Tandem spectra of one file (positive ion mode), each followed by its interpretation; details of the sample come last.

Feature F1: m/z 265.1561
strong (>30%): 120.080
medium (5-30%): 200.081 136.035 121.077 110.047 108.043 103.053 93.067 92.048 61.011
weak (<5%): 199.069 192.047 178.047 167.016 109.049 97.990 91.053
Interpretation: Ion C14H21N2O3+, likely [M+H]+ of C14H20N2O3; structure open. Class: Carboxylic acids and derivatives. Estimated probability 0.97. Retention 104 s.
Fragment ions: 200.081 C13H12O2+•; 120.080 C8H10N+ loss of C6H11NO3; 110.047 C5H6N2O+•; 108.043 C6H6NO+ loss of C8H15NO2; 103.053 C8H7+ loss of C6H14N2O3; 92.048 C6H6N+ loss of C8H15NO3; 91.053 C7H7+ loss of C7H14N2O3
Candidates for C14H20N2O3 [M+H]+, with the chance of each: Valylphenylalanine, CC(C)C(N)C(=O)NC(Cc1ccccc1)C(=O)O 6%; Phenylalanylvaline, CC(C)C(NC(=O)C(N)Cc1ccccc1)C(=O)O 6%; other 88%

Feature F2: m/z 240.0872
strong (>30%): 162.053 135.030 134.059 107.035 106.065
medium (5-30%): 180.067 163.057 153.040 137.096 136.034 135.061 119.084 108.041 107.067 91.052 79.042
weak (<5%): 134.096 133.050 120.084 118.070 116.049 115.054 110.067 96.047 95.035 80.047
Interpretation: Ion C11H14NO5+, likely [M+H]+ of C11H13NO5; structure open. Class: Carboxylic acids and derivatives. Estimated probability 0.97. Retention 183 s.
Fragment ions: 162.053 C9H8NO2+ loss of C2H6O3; 153.040 C7H7NO3+•; 135.030 C7H5NO2+•; 134.059 C8H8NO+ loss of C3H6O4; 119.084 C9H11+ loss of C2H3NO5; 107.035 C6H5NO+•; 106.065 C7H8N+ loss of C4H6O5; 79.042 C5H5N+•

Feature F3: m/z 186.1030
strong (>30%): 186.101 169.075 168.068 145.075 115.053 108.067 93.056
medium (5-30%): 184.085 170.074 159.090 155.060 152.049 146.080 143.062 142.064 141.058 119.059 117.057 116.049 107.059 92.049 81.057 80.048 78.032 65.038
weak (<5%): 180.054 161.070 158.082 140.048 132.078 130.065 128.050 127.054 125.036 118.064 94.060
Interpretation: Ion formula C11H12N3+; adduct and structure open. Estimated probability 1.00. Retention 32 s.
Fragment ions: 186.101 C11H12N3+ precursor; 169.075 C11H9N2+ loss of NH3; 168.068 C11H8N2+•; 159.090 C10H11N2+ loss of HCN; 155.060 C10H7N2+ loss of CH5N; 145.075 C9H9N2+ loss of C2H3N; 142.064 C10H8N+ loss of CH4N2; 140.048 C10H6N+ loss of CH6N2; 130.065 C9H8N+ loss of C2H4N2; 128.050 C9H6N+ loss of C2H6N2; 119.059 C7H7N2+ loss of C4H5N; 116.049 C8H6N+ loss of C3H6N2; 115.053 C9H7+ loss of C2H5N3; 108.067 C6H8N2+•; 107.059 C6H7N2+ loss of C5H5N; 93.056 C6H7N+•; 92.049 C6H6N+ loss of C5H6N2; 80.048 C5H6N+ loss of C6H6N2; 78.032 C5H4N+ loss of C6H8N2; 65.038 C5H5+ loss of C6H7N3

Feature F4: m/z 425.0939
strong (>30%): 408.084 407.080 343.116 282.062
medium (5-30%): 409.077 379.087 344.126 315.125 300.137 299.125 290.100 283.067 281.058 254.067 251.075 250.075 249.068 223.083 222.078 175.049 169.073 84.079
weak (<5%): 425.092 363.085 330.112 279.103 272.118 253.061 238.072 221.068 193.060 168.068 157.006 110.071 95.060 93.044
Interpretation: Ion C20H17N4O5S+, likely [M+H]+ of C20H16N4O5S; structure open. Estimated probability 0.92. Retention 155 s.
Fragment ions: 425.092 C20H17N4O5S+ precursor; 407.080 C20H15N4O4S+ loss of H2O; 343.116 C20H15N4O2+ loss of H2O3S; 299.125 C19H15N4+ loss of CH2O5S; 282.062 C15H10N2O4+•; 281.058 C12H13N2O4S+ loss of C8H4N2O; 253.061 C14H9N2O3+ loss of C6H8N2O2S; 251.075 C10H11N4O4+ loss of C10H6OS; 249.068 C12H13N2O2S+ loss of C8H4N2O3; 193.060 C9H9N2O3+; 175.049 C9H7N2O2+; 157.006 C5H5N2O2S+; 110.071 C5H8N3+

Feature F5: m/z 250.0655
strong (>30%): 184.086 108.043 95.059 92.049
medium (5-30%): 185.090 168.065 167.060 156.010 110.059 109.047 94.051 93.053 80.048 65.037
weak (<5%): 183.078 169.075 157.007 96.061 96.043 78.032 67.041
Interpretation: Level 2: Sulfapyridine | C11H11N3O2S | [M+H]+ | Nc1ccc(S(=O)(=O)Nc2ccccn2)cc1. Class: Benzenoids / Benzene and substituted derivatives. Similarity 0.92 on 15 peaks. Retention 92 s.
Fragment ions: 184.086 C11H10N3+ loss of H2O2S; 167.060 C11H7N2+ loss of H5NO2S; 156.010 C6H6NO2S+ from *S(=O)(=O)c1ccc(N)cc1; 110.059 C6H8NO+ loss of C5H4N2OS; 108.043 C6H6NO+ loss of C5H6N2OS; 96.043 C5H6NO+ loss of C6H6N2OS; 95.059 C5H7N2+ from *Nc1ccccn1; 92.049 C6H6N+ from *c1ccc(N)cc1; 80.048 C5H6N+ from *c1ccccn1; 65.037 C5H5+ loss of C6H7N3O2S

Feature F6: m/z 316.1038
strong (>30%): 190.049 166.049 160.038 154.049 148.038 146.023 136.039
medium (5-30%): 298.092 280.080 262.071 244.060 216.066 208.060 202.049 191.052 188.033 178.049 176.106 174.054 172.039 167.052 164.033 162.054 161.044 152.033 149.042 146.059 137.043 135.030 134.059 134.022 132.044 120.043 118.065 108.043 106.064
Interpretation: Ion C13H18NO8+, likely [M+H]+ of C13H17NO8; structure open. Estimated probability 0.98. Retention 20 s.
Fragment ions: 298.092 C13H16NO7+ loss of H2O; 280.080 C13H14NO6+ loss of 2 H2O; 262.071 C13H12NO5+ loss of 3 H2O; 244.060 C13H10NO4+ loss of H8O4; 208.060 C10H10NO4+ loss of C3H8O4; 202.049 C11H8NO3+ loss of C2H10O5; 190.049 C10H8NO3+ loss of C3H10O5; 188.033 C10H6NO3+ loss of C3H12O5; 178.049 C9H8NO3+ loss of C4H10O5; 176.106 C11H14NO+ loss of C2H4O7; 174.054 C10H8NO2+ loss of C3H10O6; 166.049 C8H8NO3+ loss of C5H10O5; 164.033 C8H6NO3+ loss of C5H12O5; 162.054 C9H8NO2+ loss of C4H10O6; 160.038 C9H6NO2+ loss of C4H12O6; 154.049 C7H8NO3+ loss of C6H10O5; 152.033 C7H6NO3+ loss of C6H12O5; 148.038 C8H6NO2+ loss of C5H12O6; 146.059 C9H8NO+ loss of C4H10O7; 136.039 C7H6NO2+ loss of C6H12O6; 134.059 C8H8NO+ loss of C5H10O7; 134.022 C7H4NO2+ loss of C6H14O6; 132.044 C8H6NO+ loss of C5H12O7; 120.043 C7H6NO+ loss of C6H12O7; 118.065 C8H8N+ loss of C5H10O8; 108.043 C6H6NO+; 106.064 C7H8N+
Candidates for C13H17NO8 [M+H]+, with the chance of each: O=C(O)c1cccc(O)c1NCC(=O)C(O)C(O)C(O)CO (in silico) 11%; O=C(O)c1cccc(O)c1NCC1(O)OC(CO)C(O)C1O (in silico) 4%; other 85%

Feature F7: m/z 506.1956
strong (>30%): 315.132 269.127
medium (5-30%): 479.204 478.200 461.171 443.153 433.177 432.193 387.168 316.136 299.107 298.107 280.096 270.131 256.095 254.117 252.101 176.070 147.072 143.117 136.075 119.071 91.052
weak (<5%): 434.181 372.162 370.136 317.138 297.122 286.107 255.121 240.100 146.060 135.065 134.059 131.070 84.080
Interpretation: Ion C27H28N3O7+, likely [M+H]+ of C27H27N3O7; structure open. Class: Carboxylic acids and derivatives. Estimated probability 0.98. Retention 166 s.
Fragment ions: 461.171 C26H25N2O6+ loss of CH3NO; 387.168 C24H23N2O3+ loss of C3H5NO4; 315.132 C17H19N2O4+ loss of C10H9NO3; 298.107 C17H16NO4+; 297.122 C17H17N2O3+; 286.107 C16H16NO4+; 280.096 C17H14NO3+; 269.127 C16H17N2O2+; 256.095 C15H14NO3+; 254.117 C16H16NO2+; 252.101 C16H14NO2+; 240.100 C15H14NO2+; 176.070 C10H10NO2+; 143.117 C7H15N2O+; 136.075 C8H10NO+; 135.065 C5H11O4+; 119.071 C8H9N+•; 84.080 C5H10N+
Candidates for C27H27N3O7 [M+H]+, with the chance of each: NC1Cc2ccc(O)c(c2)Oc2ccc(cc2)CC(C(=O)O)NC(=O)C(Cc2ccc(O)cc2)NC1=O (in silico) 14%; NC1Cc2ccc(cc2)Oc2cc(ccc2O)CC(C(=O)O)N=C(O)C(Cc2ccc(O)cc2)N=C1O (in silico) 3%; other 83%

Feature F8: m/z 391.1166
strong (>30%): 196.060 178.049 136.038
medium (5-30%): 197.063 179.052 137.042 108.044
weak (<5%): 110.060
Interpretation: Ion formula C18H19N2O8+; adduct and structure open. Class: Benzene and substituted derivatives. Estimated probability 1.00. Retention 102 s.
Fragment ions: 196.060 C9H10NO4+ loss of C9H9NO4; 178.049 C9H8NO3+; 136.038 C7H6NO2+; 108.044 C6H6NO+

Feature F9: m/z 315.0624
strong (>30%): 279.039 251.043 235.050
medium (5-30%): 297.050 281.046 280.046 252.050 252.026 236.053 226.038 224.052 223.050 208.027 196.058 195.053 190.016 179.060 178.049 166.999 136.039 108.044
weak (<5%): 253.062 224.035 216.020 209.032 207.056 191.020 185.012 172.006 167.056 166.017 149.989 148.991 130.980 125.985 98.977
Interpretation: Ion C15H11N2O6+, likely [M+H]+ of C15H10N2O6; structure open. Estimated probability 0.95. Retention 101 s.
Fragment ions: 297.050 C15H9N2O5+ loss of H2O; 280.046 C15H8N2O4+•; 223.050 C13H7N2O2+ loss of C2H4O4; 195.053 C12H7N2O+ loss of C3H4O5; 179.060 C12H7N2+ loss of C3H4O6; 178.049 C9H8NO3+ loss of C6H3NO3; 136.039 C7H6NO2+ loss of C8H5NO4; 108.044 C6H6NO+

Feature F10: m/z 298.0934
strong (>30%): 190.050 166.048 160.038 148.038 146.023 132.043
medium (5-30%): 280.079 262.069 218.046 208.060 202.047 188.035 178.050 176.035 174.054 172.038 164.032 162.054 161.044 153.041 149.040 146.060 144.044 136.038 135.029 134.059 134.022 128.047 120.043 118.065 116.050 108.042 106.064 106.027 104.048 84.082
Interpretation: Ion formula C13H16NO7+; adduct and structure open. Estimated probability 1.00. May be an in-source fragment of F6. Retention 21 s.
Fragment ions: 280.079 C13H14NO6+ loss of H2O; 262.069 C13H12NO5+ loss of 2 H2O; 208.060 C10H10NO4+ loss of C3H6O3; 202.047 C11H8NO3+ loss of C2H8O4; 190.050 C10H8NO3+ loss of C3H8O4; 174.054 C10H8NO2+ loss of C3H8O5; 172.038 C10H6NO2+ loss of C3H10O5; 166.048 C8H8NO3+ loss of C5H8O4; 164.032 C8H6NO3+ loss of C5H10O4; 162.054 C9H8NO2+ loss of C4H8O5; 160.038 C9H6NO2+ loss of C4H10O5; 148.038 C8H6NO2+ loss of C5H10O5; 146.060 C9H8NO+ loss of C4H8O6; 144.044 C9H6NO+ loss of C4H10O6; 136.038 C7H6NO2+ loss of C6H10O5; 134.059 C8H8NO+ loss of C5H8O6; 134.022 C7H4NO2+ loss of C6H12O5; 132.043 C8H6NO+ loss of C5H10O6; 120.043 C7H6NO+ loss of C6H10O6; 118.065 C8H8N+ loss of C5H8O7; 116.050 C8H6N+ loss of C5H10O7; 106.064 C7H8N+ loss of C6H8O7; 106.027 C6H4NO+ loss of C7H12O6; 104.048 C7H6N+ loss of C6H10O7

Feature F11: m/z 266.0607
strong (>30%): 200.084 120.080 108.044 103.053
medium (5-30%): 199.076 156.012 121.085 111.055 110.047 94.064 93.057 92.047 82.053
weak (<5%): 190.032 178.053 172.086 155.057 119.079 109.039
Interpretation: Ion C11H12N3O3S+, likely [M+H]+ of C11H11N3O3S; structure open. Class: Benzene and substituted derivatives. Estimated probability 0.99. Retention 105 s.
Fragment ions: 156.012 C6H6NO2S+ loss of C5H6N2O; 120.080 C8H10N+ loss of C3H2N2O3S; 111.055 C5H7N2O+ loss of C6H5NO2S; 110.047 C5H6N2O+•; 109.039 C5H5N2O+ loss of C6H7NO2S; 108.044 C6H6NO+ loss of C5H6N2O2S; 103.053 C8H7+ loss of C3H5N3O3S; 94.064 C6H8N+ loss of C5H4N2O3S; 93.057 C6H7N+•
Candidates for C11H11N3O3S [M+H]+, with the chance of each: 5-Hydroxysulfapyridine, Nc1ccc(S(=O)(=O)Nc2ccc(O)cn2)cc1 39%; Nc1ccc(S(=O)(=O)Nc2ncccc2O)cc1 (in silico) 6%; other 55%

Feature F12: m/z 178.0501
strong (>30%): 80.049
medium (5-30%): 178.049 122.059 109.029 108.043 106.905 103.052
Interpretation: Ion formula C9H8NO3+; adduct and structure open. Estimated probability 1.00. Retention 98 s.
Fragment ions: 178.049 C9H8NO3+ precursor; 122.059 C7H8NO+ loss of C2O2; 109.029 C6H5O2+ loss of C3H3NO; 108.043 C6H6NO+ loss of C3H2O2; 80.049 C5H6N+ loss of C4H2O3
Candidates, with the chance of each: N-Acetyl Mesalazine, CC(=O)Nc1ccc(O)c(C(=O)O)c1 as [M+H-H2O]+ 30%; 4-(furan-2-ylmethylidene)-2-methyl-1,3-oxazol-5-one, CC1=NC(=Cc2ccco2)C(=O)O1 as [M+H]+ 19%; 2-acetyl-6H-furo[2,3-b]pyrrole-5-carbaldehyde, CC(=O)c1cc2cc(C=O)[nH]c2o1 as [M+H]+ 3%; 4-(furan-3-ylmethylidene)-2-methyl-1,3-oxazol-5-one, CC1=NC(=Cc2ccoc2)C(=O)O1 as [M+H]+ 3%; other 45%

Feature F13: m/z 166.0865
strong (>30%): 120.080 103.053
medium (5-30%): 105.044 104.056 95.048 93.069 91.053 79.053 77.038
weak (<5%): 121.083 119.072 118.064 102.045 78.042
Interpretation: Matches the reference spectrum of Phenylalanine. Formula C9H11NO2, ion [M+H]+, structure NC(Cc1ccccc1)C(=O)O. (Carboxylic acids and derivatives). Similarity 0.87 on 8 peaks. Retention 29 s.
Fragment ions: 120.080 C8H10N+ phenylalanine immonium; 118.064 C8H8N+ loss of CH4O2; 103.053 C8H7+ loss of CH5NO2; 93.069 C7H9+ from *Cc1ccccc1; 91.053 C7H7+ benzyl/tropylium; 79.053 C6H7+ from *c1ccccc1; 77.038 C6H5+ phenyl

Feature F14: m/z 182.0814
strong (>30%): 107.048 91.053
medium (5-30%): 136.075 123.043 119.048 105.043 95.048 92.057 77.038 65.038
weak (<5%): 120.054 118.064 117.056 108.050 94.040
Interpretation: Tyrosine, C9H11NO3, [M+H]+, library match (level 2). SMILES NC(Cc1ccc(O)cc1)C(=O)O Isomers are not excluded. Compound class: Organic acids and derivatives > Carboxylic acids and derivatives. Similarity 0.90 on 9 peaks. Retention 20 s.
Fragment ions: 136.075 C8H10NO+ tyrosine immonium; 123.043 C7H7O2+ loss of C2H5NO; 119.048 C8H7O+ loss of CH5NO2; 118.064 C8H8N+ loss of CH2O2 + H2O; 107.048 C7H7O+ hydroxybenzyl; 95.048 C6H7O+ from *c1ccc(O)cc1; 91.053 C7H7+ benzyl/tropylium; 77.038 C6H5+ phenyl; 65.038 C5H5+ loss of C4H7NO3

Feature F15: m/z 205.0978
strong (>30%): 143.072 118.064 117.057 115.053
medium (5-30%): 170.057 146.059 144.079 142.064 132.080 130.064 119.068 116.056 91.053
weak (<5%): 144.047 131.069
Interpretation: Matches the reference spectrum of Tryptophan. Formula C11H12N2O2, ion [M+H]+, structure NC(Cc1c[nH]c2ccccc12)C(=O)O. (Organoheterocyclic compounds > Indoles and derivatives). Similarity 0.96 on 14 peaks. Retention 57 s.
Fragment ions: 146.059 C9H8NO+ loss of C2H5NO; 144.079 C10H10N+ loss of CH3NO2; 143.072 C10H9N+•; 142.064 C10H8N+ loss of CH5NO2; 132.080 C9H10N+ from *Cc1c[nH]c2ccccc12; 130.064 C9H8N+ indolylmethyl (quinolinium); 118.064 C8H8N+ from *c1c[nH]c2ccccc12; 117.057 C8H7N+•; 115.053 C9H7+ loss of C2H6N2O2; 91.053 C7H7+ loss of C4H6N2O2

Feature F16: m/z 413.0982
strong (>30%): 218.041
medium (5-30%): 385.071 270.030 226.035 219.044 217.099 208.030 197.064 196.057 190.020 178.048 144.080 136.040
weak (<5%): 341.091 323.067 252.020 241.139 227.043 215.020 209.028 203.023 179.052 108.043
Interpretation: Ion formula C18H18N2NaO8+; adduct and structure open. Class: Benzene and substituted derivatives. Estimated probability 0.97. Retention 100 s.
Fragment ions: 218.041 C9H9NNaO4+ loss of C9H9NO4; 217.099 C17H13+ loss of CH5N2NaO8; 209.028 C6H9O8+; 197.064 C6H13O7+; 196.057 C7H11NNaO4+; 178.048 C9H8NO3+; 144.080 C10H10N+; 108.043 C6H6NO+

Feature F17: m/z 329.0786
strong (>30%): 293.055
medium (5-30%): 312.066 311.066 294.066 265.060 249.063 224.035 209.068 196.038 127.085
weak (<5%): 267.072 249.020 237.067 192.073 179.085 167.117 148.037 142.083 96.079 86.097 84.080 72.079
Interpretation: Ion C16H13N2O6+, likely [M+H]+ of C16H12N2O6; structure open. Estimated probability 0.95. Retention 66 s.
Fragment ions: 311.066 C16H11N2O5+ loss of H2O; 293.055 C16H9N2O4+ loss of 2 H2O; 265.060 C15H9N2O3+ loss of CH2O2 + H2O; 249.063 C15H9N2O2+ loss of CH4O4; 209.068 C13H9N2O+ loss of C3H4O5
Candidates for C16H12N2O6 [M+H]+, with the chance of each: Actinocin, Cc1c2oc3c(C)ccc(C(=O)O)c3nc-2c(C(=O)O)c(N)c1=O 11%; other 89%

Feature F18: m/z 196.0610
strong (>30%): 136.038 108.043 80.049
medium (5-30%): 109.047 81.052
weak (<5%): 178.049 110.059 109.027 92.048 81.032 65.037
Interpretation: Ion formula C9H10NO4+; adduct and structure open. Class: Benzene and substituted derivatives. Estimated probability 1.00. Retention 98 s.
Fragment ions: 178.049 C9H8NO3+ loss of H2O; 136.038 C7H6NO2+ loss of C2H4O2; 108.043 C6H6NO+ loss of C3H4O3; 80.049 C5H6N+ loss of C4H4O4

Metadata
Source: Homo sapiens
Acquired on: maXis
Preparation in this study: Fecal extracts analysed by C18 reversed-phase UHPLC coupled to a high-resolution Q-Exactive mass spectrometer.
Material: feces
Clinical group: ulcerative colitis
Project: IBD Severity Part 2 Human Samples
Tags: Human, IBD, Fecal, Serum
MassIVE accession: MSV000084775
